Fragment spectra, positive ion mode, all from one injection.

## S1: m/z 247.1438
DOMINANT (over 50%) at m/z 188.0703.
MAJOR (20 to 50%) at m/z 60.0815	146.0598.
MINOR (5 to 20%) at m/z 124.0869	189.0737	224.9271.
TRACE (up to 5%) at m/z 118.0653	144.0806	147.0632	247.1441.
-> [M+H]+, C14H18N2O2, C[N+](C)(C)C(Cc1c[nH]c2ccccc12)C(=O)[O-], Hypaphorine [level 2]. Belongs to Organic acids and derivatives > Carboxylic acids and derivatives. RT 93 s.
Assigned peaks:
- m/z 247.1441 precursor
- m/z 188.0703 C11H10NO2+ loss of C3H9N
- m/z 146.0598 C9H8NO+
- m/z 144.0806 C10H10N+
- m/z 118.0653 C8H8N+ from *c1c[nH]c2ccccc12
- m/z 60.0815 C3H10N+ protonated trimethylamine

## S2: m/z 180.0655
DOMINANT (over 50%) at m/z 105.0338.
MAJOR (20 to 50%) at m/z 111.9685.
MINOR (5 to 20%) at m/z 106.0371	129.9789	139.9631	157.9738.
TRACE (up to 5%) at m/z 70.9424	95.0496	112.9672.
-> Ion formula C9H10NO3+; adduct and structure open. Class: Benzene and substituted derivatives. Confidence 1.00. RT 97 s.
Assigned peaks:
- m/z 105.0338 C7H5O+ loss of C2H5NO2

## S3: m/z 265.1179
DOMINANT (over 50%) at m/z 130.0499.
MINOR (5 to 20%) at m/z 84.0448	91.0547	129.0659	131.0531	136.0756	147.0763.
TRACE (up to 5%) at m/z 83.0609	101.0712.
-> Putatively Phenylacetylglutamine (C13H16N2O4, [M+H]+): NC(=O)CCC(NC(=O)Cc1ccccc1)C(=O)O. (Organic acids and derivatives > Carboxylic acids and derivatives). RT 113 s.
Assigned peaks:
- m/z 147.0763 C5H11N2O3+ from *NC(CCC(N)=O)C(=O)O
- m/z 136.0756 C8H10NO+ from *NC(=O)Cc1ccccc1
- m/z 130.0499 C5H8NO3+ from *C(CCC(N)=O)C(=O)O
- m/z 129.0659 C5H9N2O2+
- m/z 101.0712 C4H9N2O+
- m/z 91.0547 C7H7+ benzyl/tropylium
- m/z 84.0448 C4H6NO+
- m/z 83.0609 C4H7N2+

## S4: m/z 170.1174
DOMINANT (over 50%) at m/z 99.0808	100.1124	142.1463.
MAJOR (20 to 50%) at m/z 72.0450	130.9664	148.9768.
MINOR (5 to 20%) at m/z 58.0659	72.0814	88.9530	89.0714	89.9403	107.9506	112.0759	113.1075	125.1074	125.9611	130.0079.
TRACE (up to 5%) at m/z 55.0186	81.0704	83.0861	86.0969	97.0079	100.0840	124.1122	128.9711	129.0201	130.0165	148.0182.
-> C9H16NO2+; most likely C9H15NO2 as [M+H]+. No structure assigned. Confidence 0.93. RT 120 s.
Candidates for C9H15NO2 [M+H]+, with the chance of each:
- Diacetone acrylamide, C=CC(=O)NC(C)(C)CC(C)=O (24%)
- N-prop-2-enoylhexanamide, C=CC(=O)NC(=O)CCCCC (5%)
- none of these (71%)
Assigned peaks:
- m/z 124.1122 C8H14N+ loss of CH2O2
- m/z 112.0759 C6H10NO+ loss of C3H6O
- m/z 100.1124 C6H14N+ loss of C3H2O2
- m/z 99.0808 C6H11O+ loss of C3H5NO
- m/z 86.0969 C5H12N+ loss of C4H4O2
- m/z 83.0861 C6H11+ loss of C3H5NO2
- m/z 72.0814 C4H10N+ loss of C5H6O2
- m/z 72.0450 C3H6NO+ loss of C6H10O
- m/z 58.0659 C3H8N+
- m/z 55.0186 C3H3O+

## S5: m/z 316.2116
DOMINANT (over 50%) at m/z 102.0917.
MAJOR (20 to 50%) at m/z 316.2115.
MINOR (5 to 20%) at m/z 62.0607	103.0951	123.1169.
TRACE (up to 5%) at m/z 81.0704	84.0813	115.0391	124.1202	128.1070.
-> C16H30NO5+; most likely C16H29NO5 as [M+H]+. No structure assigned. Class: Fatty Acyls. Confidence 0.91. RT 123 s.
Candidates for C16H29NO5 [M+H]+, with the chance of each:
- COC(=O)CCC(=O)OCCN1C(C)(C)CC(O)CC1(C)C (11%)
- CC1(C)CC(OC(=O)CCCC(=O)O)CC(C)(C)N1CCO (in silico) (3%)
- COC(=O)CCC(=O)OC1CC(C)(C)N(CCO)C(C)(C)C1 (in silico) (3%)
- none of these (83%)
Assigned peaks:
- m/z 316.2115 precursor
- m/z 123.1169 C9H15+
- m/z 115.0391 C5H7O3+
- m/z 102.0917 C5H12NO+
- m/z 62.0607 C2H8NO+

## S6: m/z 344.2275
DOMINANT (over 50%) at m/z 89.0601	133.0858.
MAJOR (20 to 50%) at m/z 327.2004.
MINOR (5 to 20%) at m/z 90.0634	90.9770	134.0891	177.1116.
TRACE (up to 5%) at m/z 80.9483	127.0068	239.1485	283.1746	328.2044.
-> Best structure, with high confidence: heptaethylene glycol, OCCOCCOCCOCCOCCOCCOCCO (C14H30O8, [M+NH4]+). Class: Organooxygen compounds. Confidence 0.96. RT 130 s.
Candidates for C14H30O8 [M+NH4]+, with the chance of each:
- heptaethylene glycol, OCCOCCOCCOCCOCCOCCOCCO (96%)
- none of these (4%)
Assigned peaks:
- m/z 177.1116 C8H17O4+ from *CCOCCOCCOCCO
- m/z 133.0858 C6H13O3+ from *CCOCCOCCO
- m/z 89.0601 C4H9O2+ from *CCOCCO

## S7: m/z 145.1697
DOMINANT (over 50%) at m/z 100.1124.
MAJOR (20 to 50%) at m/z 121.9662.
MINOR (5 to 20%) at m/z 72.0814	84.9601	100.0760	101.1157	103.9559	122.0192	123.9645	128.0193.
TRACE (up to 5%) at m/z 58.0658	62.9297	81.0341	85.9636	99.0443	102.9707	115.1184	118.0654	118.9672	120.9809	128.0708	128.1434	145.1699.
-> C8H21N2+; most likely C8H20N2 as [M+H]+. No structure assigned. Class: Organonitrogen compounds. Confidence 0.92. RT 133 s.
Assigned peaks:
- m/z 145.1699 precursor
- m/z 100.1124 C6H14N+ loss of C2H7N
- m/z 72.0814 C4H10N+ loss of C4H11N

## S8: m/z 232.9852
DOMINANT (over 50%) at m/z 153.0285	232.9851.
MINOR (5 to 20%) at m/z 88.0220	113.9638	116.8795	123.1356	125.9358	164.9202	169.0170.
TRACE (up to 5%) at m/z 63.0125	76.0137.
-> Not annotated. RT 134 s.

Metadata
Organism: Homo sapiens
Instrument: Q Exactive
Sample: material: blood plasma
Project: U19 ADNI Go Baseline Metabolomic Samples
